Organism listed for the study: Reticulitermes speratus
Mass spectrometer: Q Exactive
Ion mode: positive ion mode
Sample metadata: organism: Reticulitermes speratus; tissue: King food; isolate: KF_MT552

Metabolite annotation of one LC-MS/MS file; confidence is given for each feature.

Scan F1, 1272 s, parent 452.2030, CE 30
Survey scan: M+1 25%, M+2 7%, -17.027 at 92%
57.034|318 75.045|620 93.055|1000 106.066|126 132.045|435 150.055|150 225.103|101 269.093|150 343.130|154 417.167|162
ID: C21H30N3O8+; most likely C21H26N2O8 as [M+NH4]+. No structure assigned.
Peak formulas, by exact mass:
- m/z 57.034 C3H5O+
- m/z 75.045 C3H7O2+
- m/z 93.055 C3H9O3+
- m/z 106.066 C7H8N+
- m/z 132.045 C8H6NO+
- m/z 150.055 C8H8NO2+
- m/z 225.103 C14H13N2O+
- m/z 343.130 C18H19N2O5+ (C3H11NO3 lost)
- m/z 417.167 C21H25N2O7+ (H2O + NH3 lost)
Candidates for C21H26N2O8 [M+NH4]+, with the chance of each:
- O=C(Nc1ccc(Cc2ccc(NC(=O)OCC(O)CO)cc2)cc1)OCC(O)CO (in silico): 0.21
- O=C(Nc1ccc(Cc2ccc(NC(=O)OC(CO)CO)cc2)cc1)OC(CO)CO: 0.06
- something else: 0.73

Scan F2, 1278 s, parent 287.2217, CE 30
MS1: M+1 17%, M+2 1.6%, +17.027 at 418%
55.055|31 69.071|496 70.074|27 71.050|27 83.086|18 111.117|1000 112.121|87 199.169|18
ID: 2,2,4-Trimethyl-1,3-pentadienol diisobutyrate, CC(C)C(=O)OCC(C)(C)C(OC(=O)C(C)C)C(C)C; C16H30O4, [M+H]+. No standard was run.
Peak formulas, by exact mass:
- m/z 69.071 C5H9+
- m/z 111.117 C8H15+ (C8H16O4 lost)
Candidates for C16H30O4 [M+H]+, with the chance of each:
- 2,2,4-Trimethyl-1,3-pentadienol diisobutyrate, CC(C)C(=O)OCC(C)(C)C(OC(=O)C(C)C)C(C)C: 0.93
- something else: 0.07

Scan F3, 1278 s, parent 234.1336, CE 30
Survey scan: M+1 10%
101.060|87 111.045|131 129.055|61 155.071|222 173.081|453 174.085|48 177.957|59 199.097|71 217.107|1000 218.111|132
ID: The ion is C10H20NO5+.
Peak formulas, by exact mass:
- m/z 101.060 C5H9O2+ (C5H11NO3 lost)
- m/z 111.045 C6H7O2+ (C4H13NO3 lost)
- m/z 129.055 C6H9O3+ (C4H11NO2 lost)
- m/z 155.071 C8H11O3+ (C2H9NO2 lost)
- m/z 173.081 C8H13O4+ (C2H7NO lost)
- m/z 199.097 C10H15O4+ (H2O + NH3 lost)
- m/z 217.107 C10H17O5+ (NH3 lost)

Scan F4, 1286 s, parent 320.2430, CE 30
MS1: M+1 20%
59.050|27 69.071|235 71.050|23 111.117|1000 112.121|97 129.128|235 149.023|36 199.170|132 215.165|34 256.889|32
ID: C16H34NO5+; most likely C16H30O5 as [M+NH4]+. No structure assigned.
Peak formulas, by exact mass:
- m/z 69.071 C5H9+
- m/z 111.117 C8H15+
- m/z 129.128 C8H17O+ (C8H17NO4 lost)
- m/z 199.170 C12H23O2+ (C4H11NO3 lost)

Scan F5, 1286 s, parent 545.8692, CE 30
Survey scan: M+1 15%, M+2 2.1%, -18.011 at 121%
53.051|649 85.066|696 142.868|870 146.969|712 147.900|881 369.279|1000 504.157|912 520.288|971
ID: No annotation.

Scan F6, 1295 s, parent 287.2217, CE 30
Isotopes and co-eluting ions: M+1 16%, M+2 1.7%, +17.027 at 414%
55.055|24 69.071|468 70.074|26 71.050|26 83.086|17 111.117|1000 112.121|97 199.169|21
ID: 2,2,4-Trimethyl-1,3-pentadienol diisobutyrate, CC(C)C(=O)OCC(C)(C)C(OC(=O)C(C)C)C(C)C; C16H30O4, [M+H]+. No standard was run.
Peak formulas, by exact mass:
- m/z 69.071 C5H9+
- m/z 111.117 C8H15+ (C8H16O4 lost)
Candidates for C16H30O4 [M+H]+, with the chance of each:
- 2,2,4-Trimethyl-1,3-pentadienol diisobutyrate, CC(C)C(=O)OCC(C)(C)C(OC(=O)C(C)C)C(C)C: 0.93
- something else: 0.07

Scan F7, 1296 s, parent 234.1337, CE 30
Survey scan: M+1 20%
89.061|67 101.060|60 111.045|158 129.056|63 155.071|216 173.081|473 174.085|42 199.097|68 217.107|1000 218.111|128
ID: The ion is C10H20NO5+.
Peak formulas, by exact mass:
- m/z 89.061 C4H9O2+ (C6H11NO3 lost)
- m/z 101.060 C5H9O2+ (C5H11NO3 lost)
- m/z 111.045 C6H7O2+ (C4H13NO3 lost)
- m/z 129.056 C6H9O3+ (C4H11NO2 lost)
- m/z 155.071 C8H11O3+ (C2H9NO2 lost)
- m/z 173.081 C8H13O4+ (C2H7NO lost)
- m/z 199.097 C10H15O4+ (H2O + NH3 lost)
- m/z 217.107 C10H17O5+ (NH3 lost)

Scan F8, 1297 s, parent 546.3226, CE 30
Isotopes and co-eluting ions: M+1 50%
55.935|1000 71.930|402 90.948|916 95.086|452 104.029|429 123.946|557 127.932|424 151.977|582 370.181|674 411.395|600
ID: Unassigned.

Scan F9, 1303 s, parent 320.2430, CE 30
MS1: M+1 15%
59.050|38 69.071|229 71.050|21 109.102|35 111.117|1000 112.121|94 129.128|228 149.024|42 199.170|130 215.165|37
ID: C16H34NO5+; most likely C16H30O5 as [M+NH4]+. No structure assigned.
Peak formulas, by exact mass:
- m/z 69.071 C5H9+
- m/z 111.117 C8H15+
- m/z 129.128 C8H17O+ (C8H17NO4 lost)
- m/z 199.170 C12H23O2+ (C4H11NO3 lost)

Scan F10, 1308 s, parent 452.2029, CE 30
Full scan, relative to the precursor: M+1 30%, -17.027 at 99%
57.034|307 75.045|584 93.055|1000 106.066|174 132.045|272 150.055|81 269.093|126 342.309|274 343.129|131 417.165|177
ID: C21H30N3O8+; most likely C21H26N2O8 as [M+NH4]+. No structure assigned.
Peak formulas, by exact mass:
- m/z 57.034 C3H5O+
- m/z 75.045 C3H7O2+
- m/z 93.055 C3H9O3+
- m/z 106.066 C7H8N+
- m/z 132.045 C8H6NO+
- m/z 150.055 C8H8NO2+
- m/z 343.129 C18H19N2O5+ (C3H11NO3 lost)
Candidates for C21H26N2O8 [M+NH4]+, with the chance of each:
- O=C(Nc1ccc(Cc2ccc(NC(=O)OCC(O)CO)cc2)cc1)OCC(O)CO (in silico): 0.21
- O=C(Nc1ccc(Cc2ccc(NC(=O)OC(CO)CO)cc2)cc1)OC(CO)CO: 0.06
- something else: 0.73

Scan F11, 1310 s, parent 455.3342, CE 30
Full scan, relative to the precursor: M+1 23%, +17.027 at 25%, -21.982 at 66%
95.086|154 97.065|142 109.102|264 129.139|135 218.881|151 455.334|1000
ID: C24H48NaO6+; most likely C24H48O6 as [M+Na]+. No structure assigned. Another ion of the same compound would help confirm this.
Peak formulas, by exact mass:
- m/z 95.086 C7H11+
- m/z 97.065 C6H9O+
- m/z 109.102 C8H13+
- m/z 455.334 precursor

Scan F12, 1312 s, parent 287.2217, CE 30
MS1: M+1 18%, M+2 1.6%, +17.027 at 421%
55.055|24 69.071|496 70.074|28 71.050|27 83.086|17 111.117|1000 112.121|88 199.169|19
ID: 2,2,4-Trimethyl-1,3-pentadienol diisobutyrate, CC(C)C(=O)OCC(C)(C)C(OC(=O)C(C)C)C(C)C; C16H30O4, [M+H]+. No standard was run. Likely class: Carboxylic acids and derivatives.
Peak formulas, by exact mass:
- m/z 69.071 C5H9+
- m/z 111.117 C8H15+ (C8H16O4 lost)
Candidates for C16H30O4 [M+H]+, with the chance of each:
- 2,2,4-Trimethyl-1,3-pentadienol diisobutyrate, CC(C)C(=O)OCC(C)(C)C(OC(=O)C(C)C)C(C)C: 0.93
- something else: 0.07

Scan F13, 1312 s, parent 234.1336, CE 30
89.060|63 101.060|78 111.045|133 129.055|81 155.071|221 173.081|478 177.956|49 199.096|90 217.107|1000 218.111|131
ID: The ion is C10H20NO5+.
Peak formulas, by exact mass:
- m/z 89.060 C4H9O2+ (C6H11NO3 lost)
- m/z 101.060 C5H9O2+ (C5H11NO3 lost)
- m/z 111.045 C6H7O2+ (C4H13NO3 lost)
- m/z 129.055 C6H9O3+ (C4H11NO2 lost)
- m/z 155.071 C8H11O3+ (C2H9NO2 lost)
- m/z 173.081 C8H13O4+ (C2H7NO lost)
- m/z 199.096 C10H15O4+ (H2O + NH3 lost)
- m/z 217.107 C10H17O5+ (NH3 lost)

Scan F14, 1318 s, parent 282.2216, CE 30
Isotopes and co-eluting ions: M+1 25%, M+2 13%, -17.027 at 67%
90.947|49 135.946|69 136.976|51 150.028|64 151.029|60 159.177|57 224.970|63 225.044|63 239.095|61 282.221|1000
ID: No confident match or formula.

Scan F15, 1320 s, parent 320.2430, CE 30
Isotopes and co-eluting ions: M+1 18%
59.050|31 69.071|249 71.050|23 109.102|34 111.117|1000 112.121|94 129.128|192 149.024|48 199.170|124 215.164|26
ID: C16H34NO5+; most likely C16H30O5 as [M+NH4]+. No structure assigned.
Peak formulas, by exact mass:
- m/z 69.071 C5H9+
- m/z 111.117 C8H15+
- m/z 129.128 C8H17O+ (C8H17NO4 lost)
- m/z 199.170 C12H23O2+ (C4H11NO3 lost)

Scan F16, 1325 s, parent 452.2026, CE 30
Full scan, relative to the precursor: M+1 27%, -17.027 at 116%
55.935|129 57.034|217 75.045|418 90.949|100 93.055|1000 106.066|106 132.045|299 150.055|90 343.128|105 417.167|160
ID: C21H30N3O8+; most likely C21H26N2O8 as [M+NH4]+. No structure assigned. Likely class: Benzene and substituted derivatives.
Peak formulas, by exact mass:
- m/z 57.034 C3H5O+
- m/z 75.045 C3H7O2+
- m/z 93.055 C3H9O3+
- m/z 106.066 C7H8N+
- m/z 132.045 C8H6NO+
- m/z 150.055 C8H8NO2+
- m/z 343.128 C15H21NO8+•
- m/z 417.167 C21H25N2O7+ (H2O + NH3 lost)
Candidates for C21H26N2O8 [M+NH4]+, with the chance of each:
- O=C(Nc1ccc(Cc2ccc(NC(=O)OCC(O)CO)cc2)cc1)OCC(O)CO (in silico): 0.21
- O=C(Nc1ccc(Cc2ccc(NC(=O)OC(CO)CO)cc2)cc1)OC(CO)CO: 0.06
- something else: 0.73

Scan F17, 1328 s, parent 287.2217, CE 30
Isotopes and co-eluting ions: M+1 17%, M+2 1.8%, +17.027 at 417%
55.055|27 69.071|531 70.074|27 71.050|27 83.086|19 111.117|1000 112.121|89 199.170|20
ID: 2,2,4-Trimethyl-1,3-pentadienol diisobutyrate, CC(C)C(=O)OCC(C)(C)C(OC(=O)C(C)C)C(C)C; C16H30O4, [M+H]+. No standard was run.
Peak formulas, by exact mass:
- m/z 69.071 C5H9+
- m/z 111.117 C8H15+ (C8H16O4 lost)
Candidates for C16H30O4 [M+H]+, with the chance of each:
- 2,2,4-Trimethyl-1,3-pentadienol diisobutyrate, CC(C)C(=O)OCC(C)(C)C(OC(=O)C(C)C)C(C)C: 0.93
- something else: 0.07

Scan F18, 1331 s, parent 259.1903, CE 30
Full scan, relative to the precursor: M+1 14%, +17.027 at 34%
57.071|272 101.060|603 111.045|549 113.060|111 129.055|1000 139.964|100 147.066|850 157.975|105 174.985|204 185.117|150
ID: C14H27O4+; most likely C14H26O4 as [M+H]+. No structure assigned. Likely class: Fatty Acyls.
Peak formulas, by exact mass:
- m/z 57.071 C4H9+
- m/z 101.060 C5H9O2+ (C9H18O2 lost)
- m/z 111.045 C6H7O2+ (C8H20O2 lost)
- m/z 113.060 C6H9O2+ (C8H18O2 lost)
- m/z 129.055 C6H9O3+ (C8H18O lost)
- m/z 147.066 C6H11O4+ (C8H16 lost)
- m/z 185.117 C10H17O3+ (C4H10O lost)
Candidates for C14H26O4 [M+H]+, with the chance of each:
- Diisobutyl adipate, CC(C)COC(=O)CCCCC(=O)OCC(C)C: 0.49
- dibutyladipate, CCCCOC(=O)CCCCC(=O)OCCCC: 0.13
- something else: 0.38

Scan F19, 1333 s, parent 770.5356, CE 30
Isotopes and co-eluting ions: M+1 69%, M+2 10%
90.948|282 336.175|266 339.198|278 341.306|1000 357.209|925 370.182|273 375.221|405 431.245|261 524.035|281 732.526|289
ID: No confident match or formula.

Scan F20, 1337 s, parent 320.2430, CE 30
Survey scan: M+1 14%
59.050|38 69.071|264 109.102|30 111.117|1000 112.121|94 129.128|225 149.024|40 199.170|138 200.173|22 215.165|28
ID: C16H34NO5+; most likely C16H30O5 as [M+NH4]+. No structure assigned.
Peak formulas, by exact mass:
- m/z 69.071 C5H9+
- m/z 111.117 C8H15+
- m/z 129.128 C8H17O+ (C8H17NO4 lost)
- m/z 199.170 C12H23O2+ (C4H11NO3 lost)
